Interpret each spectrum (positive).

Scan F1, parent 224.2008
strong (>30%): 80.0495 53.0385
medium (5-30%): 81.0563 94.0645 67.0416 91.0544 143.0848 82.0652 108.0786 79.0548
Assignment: Likely formula C14H25NO ([M+H]+, ion C14H26NO+). Eluted at 321 s.
Annotated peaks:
94.0645 C6H8N+ (C8H18O lost)
91.0544 C7H7+ (C7H19NO lost)
82.0652 C5H8N+ (C9H18O lost)
80.0495 C5H6N+ (C9H20O lost)
79.0548 C6H7+ (C8H19NO lost)
53.0385 C4H5+ (C10H21NO lost)

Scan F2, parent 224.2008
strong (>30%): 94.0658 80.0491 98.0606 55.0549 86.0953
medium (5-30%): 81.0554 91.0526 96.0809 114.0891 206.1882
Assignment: Ion formula C14H26NO+; adduct and structure open. Eluted at 324 s.
Annotated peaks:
98.0606 C5H8NO+ (C9H18 lost)
96.0809 C6H10N+ (C8H16O lost)
94.0658 C6H8N+ (C8H18O lost)
80.0491 C5H6N+ (C9H20O lost)
55.0549 C4H7+ (C10H19NO lost)

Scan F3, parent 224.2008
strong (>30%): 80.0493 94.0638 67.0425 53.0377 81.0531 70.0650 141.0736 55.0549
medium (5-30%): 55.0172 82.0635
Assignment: Ion formula C14H26NO+; adduct and structure open. Eluted at 324 s.
Annotated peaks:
80.0493 C5H6N+ (C9H20O lost)
70.0650 C4H8N+ (C10H18O lost)
55.0549 C4H7+ (C10H19NO lost)
55.0172 C3H3O+ (C11H23N lost)
53.0377 C4H5+ (C10H21NO lost)

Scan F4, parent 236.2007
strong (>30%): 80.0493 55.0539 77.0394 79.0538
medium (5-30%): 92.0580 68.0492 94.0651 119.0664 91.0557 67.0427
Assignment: Ion formula C15H26NO+; adduct and structure open. Eluted at 324 s.
Annotated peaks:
94.0651 C6H8N+ (C9H18O lost)
80.0493 C5H6N+ (C10H20O lost)
79.0538 C6H7+ (C9H19NO lost)
77.0394 C6H5+ (C9H21NO lost)
68.0492 C4H6N+ (C11H20O lost)
55.0539 C4H7+ (C11H19NO lost)

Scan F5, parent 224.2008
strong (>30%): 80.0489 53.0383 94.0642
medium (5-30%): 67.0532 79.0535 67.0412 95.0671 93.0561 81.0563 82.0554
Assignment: Likely formula C14H25NO ([M+H]+, ion C14H26NO+). Eluted at 325 s.
Annotated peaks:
94.0642 C6H8N+ (C8H18O lost)
80.0489 C5H6N+ (C9H20O lost)
79.0535 C6H7+ (C8H19NO lost)
53.0383 C4H5+ (C10H21NO lost)

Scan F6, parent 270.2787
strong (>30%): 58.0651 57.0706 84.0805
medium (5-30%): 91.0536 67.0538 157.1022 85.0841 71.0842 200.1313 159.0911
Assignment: Ion formula C17H36NO+; adduct and structure open. Eluted at 325 s.
Annotated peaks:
84.0805 C5H10N+ (C12H26O lost)
67.0538 C5H7+
58.0651 C3H8N+
57.0706 C4H9+

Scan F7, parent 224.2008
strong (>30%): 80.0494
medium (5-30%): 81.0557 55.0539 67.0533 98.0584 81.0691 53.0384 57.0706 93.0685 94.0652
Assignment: Likely formula C14H25NO ([M+H]+, ion C14H26NO+). Eluted at 325 s.
Annotated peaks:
94.0652 C6H8N+ (C8H18O lost)
81.0691 C6H9+ (C8H17NO lost)
80.0494 C5H6N+ (C9H20O lost)
67.0533 C5H7+ (C9H19NO lost)
57.0706 C4H9+ (C10H17NO lost)
55.0539 C4H7+ (C10H19NO lost)
53.0384 C4H5+ (C10H21NO lost)

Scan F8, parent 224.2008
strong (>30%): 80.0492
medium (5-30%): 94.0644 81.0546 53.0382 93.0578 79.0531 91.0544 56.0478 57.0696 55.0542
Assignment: Likely formula C14H25NO ([M+H]+, ion C14H26NO+). Eluted at 325 s.
Annotated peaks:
94.0644 C6H8N+ (C8H18O lost)
91.0544 C7H7+ (C7H19NO lost)
80.0492 C5H6N+ (C9H20O lost)
57.0696 C4H9+ (C10H17NO lost)
55.0542 C4H7+ (C10H19NO lost)
53.0382 C4H5+ (C10H21NO lost)

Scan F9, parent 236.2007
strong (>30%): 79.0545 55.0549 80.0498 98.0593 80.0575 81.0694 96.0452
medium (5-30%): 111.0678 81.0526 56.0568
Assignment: Ion formula C15H26NO+; adduct and structure open. Eluted at 326 s.
Annotated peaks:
98.0593 C5H8NO+ (C10H18 lost)
96.0452 C5H6NO+ (C10H20 lost)
81.0694 C6H9+ (C9H17NO lost)
80.0498 C5H6N+ (C10H20O lost)
79.0545 C6H7+ (C9H19NO lost)
55.0549 C4H7+ (C11H19NO lost)

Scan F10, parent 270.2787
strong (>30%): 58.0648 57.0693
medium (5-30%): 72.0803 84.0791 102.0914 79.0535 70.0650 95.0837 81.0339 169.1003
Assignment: Ion formula C17H36NO+; adduct and structure open. Eluted at 326 s.
Annotated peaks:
102.0914 C5H12NO+ (C12H24 lost)
79.0535 C6H7+ (C11H29NO lost)
72.0803 C4H10N+ (C13H26O lost)
70.0650 C4H8N+
58.0648 C3H8N+
57.0693 C4H9+

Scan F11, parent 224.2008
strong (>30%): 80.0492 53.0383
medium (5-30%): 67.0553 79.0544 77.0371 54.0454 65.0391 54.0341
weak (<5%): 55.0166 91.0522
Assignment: Likely formula C14H25NO ([M+H]+, ion C14H26NO+). Eluted at 327 s.
Annotated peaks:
80.0492 C5H6N+ (C9H20O lost)
79.0544 C6H7+ (C8H19NO lost)
65.0391 C5H5+ (C9H21NO lost)
54.0341 C3H4N+ (C11H22O lost)
53.0383 C4H5+ (C10H21NO lost)

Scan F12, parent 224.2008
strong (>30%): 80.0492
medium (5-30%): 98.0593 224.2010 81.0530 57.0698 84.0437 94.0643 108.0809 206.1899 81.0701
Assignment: Likely formula C14H25NO ([M+H]+, ion C14H26NO+). Eluted at 328 s.
Annotated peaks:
224.2010 precursor
206.1899 C14H24N+ (H2O lost)
108.0809 C7H10N+ (C7H16O lost)
98.0593 C5H8NO+ (C9H18 lost)
94.0643 C6H8N+ (C8H18O lost)
84.0437 C4H6NO+ (C10H20 lost)
81.0701 C6H9+ (C8H17NO lost)
80.0492 C5H6N+ (C9H20O lost)
57.0698 C4H9+ (C10H17NO lost)

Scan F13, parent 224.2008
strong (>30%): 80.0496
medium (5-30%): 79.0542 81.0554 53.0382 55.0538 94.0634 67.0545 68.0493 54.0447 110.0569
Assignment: Likely formula C14H25NO ([M+H]+, ion C14H26NO+). Eluted at 328 s.
Annotated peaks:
80.0496 C5H6N+ (C9H20O lost)
79.0542 C6H7+ (C8H19NO lost)
68.0493 C4H6N+ (C10H20O lost)
67.0545 C5H7+ (C9H19NO lost)
55.0538 C4H7+ (C10H19NO lost)
53.0382 C4H5+ (C10H21NO lost)

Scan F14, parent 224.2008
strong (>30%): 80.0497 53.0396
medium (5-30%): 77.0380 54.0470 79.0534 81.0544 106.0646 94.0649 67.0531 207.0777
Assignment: Likely formula C14H25NO ([M+H]+, ion C14H26NO+). Eluted at 328 s.
Annotated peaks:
106.0646 C7H8N+ (C7H18O lost)
94.0649 C6H8N+ (C8H18O lost)
80.0497 C5H6N+ (C9H20O lost)
79.0534 C6H7+ (C8H19NO lost)
77.0380 C6H5+ (C8H21NO lost)

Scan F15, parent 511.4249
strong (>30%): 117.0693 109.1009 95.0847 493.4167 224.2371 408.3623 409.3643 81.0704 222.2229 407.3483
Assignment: C33H55N2O2+ fits the precursor and fragments; [M+H]+ of C33H54N2O2. Structure not assigned. Eluted at 328 s.
Annotated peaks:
493.4167 C33H53N2O+ (H2O lost)
408.3623 C29H46N+ (C4H9NO2 lost)
224.2371 C15H30N+
117.0693 C9H9+
109.1009 C8H13+
95.0847 C7H11+
81.0704 C6H9+

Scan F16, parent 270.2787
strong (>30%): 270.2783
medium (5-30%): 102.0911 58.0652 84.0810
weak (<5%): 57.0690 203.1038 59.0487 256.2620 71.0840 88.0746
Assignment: Ion formula C17H36NO+; adduct and structure open. Eluted at 329 s.
Annotated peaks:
270.2783 precursor
256.2620 C16H34NO+ (CH2 lost)
102.0911 C5H12NO+ (C12H24 lost)
84.0810 C5H10N+ (C12H26O lost)
59.0487 C3H7O+
58.0652 C3H8N+
57.0690 C4H9+

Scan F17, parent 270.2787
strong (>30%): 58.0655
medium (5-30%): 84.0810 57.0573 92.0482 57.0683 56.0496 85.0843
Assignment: Ion formula C17H36NO+; adduct and structure open. Eluted at 330 s.
Annotated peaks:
84.0810 C5H10N+ (C12H26O lost)
58.0655 C3H8N+
56.0496 C3H6N+

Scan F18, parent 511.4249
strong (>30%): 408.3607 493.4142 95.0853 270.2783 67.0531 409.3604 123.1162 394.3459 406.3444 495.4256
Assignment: Best formula C33H54N2O2 as [M+H]+; not identified further. Eluted at 331 s.
Annotated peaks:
493.4142 C33H53N2O+ (H2O lost)
408.3607 C29H46N+ (C4H9NO2 lost)
406.3444 C29H44N+ (C4H11NO2 lost)
394.3459 C28H44N+ (C5H11NO2 lost)
270.2783 C17H36NO+
123.1162 C9H15+
95.0853 C7H11+

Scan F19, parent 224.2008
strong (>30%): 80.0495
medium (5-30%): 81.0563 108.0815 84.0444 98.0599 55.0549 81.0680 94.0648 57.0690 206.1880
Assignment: Likely formula C14H25NO ([M+H]+, ion C14H26NO+). Eluted at 332 s.
Annotated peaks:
108.0815 C7H10N+ (C7H16O lost)
98.0599 C5H8NO+ (C9H18 lost)
94.0648 C6H8N+ (C8H18O lost)
84.0444 C4H6NO+ (C10H20 lost)
80.0495 C5H6N+ (C9H20O lost)
57.0690 C4H9+ (C10H17NO lost)
55.0549 C4H7+ (C10H19NO lost)

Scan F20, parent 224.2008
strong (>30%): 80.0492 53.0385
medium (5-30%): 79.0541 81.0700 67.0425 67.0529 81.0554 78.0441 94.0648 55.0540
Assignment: Ion formula C14H26NO+; adduct and structure open. Eluted at 332 s.
Annotated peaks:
94.0648 C6H8N+ (C8H18O lost)
81.0700 C6H9+ (C8H17NO lost)
80.0492 C5H6N+ (C9H20O lost)
79.0541 C6H7+ (C8H19NO lost)
55.0540 C4H7+ (C10H19NO lost)
53.0385 C4H5+ (C10H21NO lost)

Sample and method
Sample origin: Tunicata
MS platform: 6545 Q-TOF LC/MS
Preparation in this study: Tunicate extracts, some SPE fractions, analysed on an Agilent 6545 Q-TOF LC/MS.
Material: tunicate
Method: Agilent 6545 Q-TOF LC/MS
Dataset: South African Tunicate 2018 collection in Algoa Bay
